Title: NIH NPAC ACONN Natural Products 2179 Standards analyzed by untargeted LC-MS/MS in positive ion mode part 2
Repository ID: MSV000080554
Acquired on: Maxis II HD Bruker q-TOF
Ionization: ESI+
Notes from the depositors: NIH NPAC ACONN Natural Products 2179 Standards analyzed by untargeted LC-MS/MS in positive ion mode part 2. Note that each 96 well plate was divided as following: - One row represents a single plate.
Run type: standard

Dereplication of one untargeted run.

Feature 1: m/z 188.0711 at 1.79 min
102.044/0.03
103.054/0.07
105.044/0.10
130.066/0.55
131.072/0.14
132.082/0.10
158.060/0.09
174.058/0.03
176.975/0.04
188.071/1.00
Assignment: Ion formula C11H10NO2+; adduct and structure open.

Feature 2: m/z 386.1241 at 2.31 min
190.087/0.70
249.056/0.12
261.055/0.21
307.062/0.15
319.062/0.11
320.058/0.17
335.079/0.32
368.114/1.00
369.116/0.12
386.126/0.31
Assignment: C20H20NO7+; most likely C20H19NO7 as [M+H]+. No structure assigned.
Ranked candidates for C20H19NO7 [M+H]+: CN1CCc2cc3c(cc2C1C(O)c1ccc2c(c1C(=O)O)OCO2)OCO3: 0.43 | CN1CCc2cc3c(cc2C1Cc1c(O)cc2c(c1C(=O)O)OCO2)OCO3 (in silico): 0.04 | something else: 0.53

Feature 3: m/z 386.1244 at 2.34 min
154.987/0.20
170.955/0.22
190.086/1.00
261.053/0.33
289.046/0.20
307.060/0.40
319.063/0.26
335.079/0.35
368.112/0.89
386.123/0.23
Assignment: C20H20NO7+; most likely C20H19NO7 as [M+H]+. No structure assigned.
Ranked candidates for C20H19NO7 [M+H]+: CN1CCc2cc3c(cc2C1C(O)c1ccc2c(c1C(=O)O)OCO2)OCO3: 0.43 | CN1CCc2cc3c(cc2C1Cc1c(O)cc2c(c1C(=O)O)OCO2)OCO3 (in silico): 0.04 | something else: 0.53

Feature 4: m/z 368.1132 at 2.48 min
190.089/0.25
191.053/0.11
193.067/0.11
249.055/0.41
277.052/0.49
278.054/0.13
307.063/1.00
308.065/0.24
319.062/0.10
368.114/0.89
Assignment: Ion formula C20H18NO6+; adduct and structure open.

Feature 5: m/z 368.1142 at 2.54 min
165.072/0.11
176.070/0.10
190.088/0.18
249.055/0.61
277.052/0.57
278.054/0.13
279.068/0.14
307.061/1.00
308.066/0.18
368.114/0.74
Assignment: [M+H]+ of C20H17NO6: Bicuculline, CN1CCc2cc3c(cc2C1C1OC(=O)c2c1ccc1c2OCO1)OCO3, or an isomer much like it.
Ranked candidates for C20H17NO6 [M+H]+: Bicuculline, CN1CCc2cc3c(cc2C1C1OC(=O)c2c1ccc1c2OCO1)OCO3: 0.43 | CN1CCc2cc3c(cc2C1C1OC(=O)c2cc4c(cc21)OCO4)OCO3: 0.10 | CN1CCc2cc3c(c4c2C1C1(C4)OC(=O)c2c1ccc(O)c2O)OCO3 (in silico): 0.04 | something else: 0.43

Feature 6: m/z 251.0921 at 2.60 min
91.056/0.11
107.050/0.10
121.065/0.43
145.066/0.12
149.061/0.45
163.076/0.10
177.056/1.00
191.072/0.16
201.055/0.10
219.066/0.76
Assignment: Ion formula C13H15O5+; adduct and structure open.
Ranked candidates for C13H14O5 [M+H]+: COC(=O)CC1CC2=C(C(=O)C=CC2=O)C(C)O1: 0.07 | COC(=O)CC1Cc2c(ccc(O)c2C(C)=O)O1: 0.05 | something else: 0.88

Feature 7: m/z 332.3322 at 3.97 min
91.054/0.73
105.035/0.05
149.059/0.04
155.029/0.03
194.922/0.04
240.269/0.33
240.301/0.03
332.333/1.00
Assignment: Ion formula C23H42N+; adduct and structure open. Likely class: Benzene and substituted derivatives.
